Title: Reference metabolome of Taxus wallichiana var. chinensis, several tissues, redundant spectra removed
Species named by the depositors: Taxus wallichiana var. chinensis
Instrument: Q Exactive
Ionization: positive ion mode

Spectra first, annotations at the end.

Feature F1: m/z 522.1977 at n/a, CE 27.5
major [>40%]: 522.1964 [precursor], 177.0546 [C10H9O3+]. moderate [10-40%]: 329.1013 [C18H17O6+], 220.0967 [C12H14NO3+], 165.0544 [C9H9O3+], 123.0444 [C7H7O2+], 56.0504 [C3H6N+]. minor [<10%]: 372.1423, 370.1493 [C17H24NO8+], 317.1030, 252.1212, 234.1118 [C13H16NO3+], 217.0862, 193.0862 [C11H13O3+], 189.0552, 174.0546, 167.0698, 161.0597 [C10H9O2+], 151.0388 [C8H7O3+], 149.0584, 147.0440 [C9H7O2+], 137.0593, 133.0643 [C9H9O+], 131.0489, 124.0756, 73.0292.
Feature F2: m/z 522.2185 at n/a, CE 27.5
major [>40%]: 129.0548 [C6H9O3+]. moderate [10-40%]: 291.1071 [C12H19O8+], 147.0652 [C6H11O4+], 101.0602 [C5H9O2+], 59.0501 [C3H7O+]. minor [<10%]: 273.0971 [C12H17O7+], 137.0596 [C8H9O2+], 115.0392 [C5H7O3+], 109.0290, 97.0287, 85.0290, 69.0342.
Feature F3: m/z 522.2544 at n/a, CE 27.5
major [>40%]: 163.1116 [C11H15O+]. moderate [10-40%]: 121.0649 [C8H9O+], 85.0291 [C4H5O2+]. minor [<10%]: 307.1542, 289.1429, 177.1273, 145.0495, 135.0803 [C9H11O+], 131.0855, 127.0389, 97.0289, 91.0547.

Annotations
F1 (522.1977): C25H32NO11+; most likely C25H31NO11 as [M+H]+. No structure assigned.
F2 (522.2185): C22H36NO13+; most likely C22H32O13 as [M+NH4]+. No structure assigned.
F3 (522.2544): C23H40NO12+; most likely C23H36O12 as [M+NH4]+. No structure assigned.
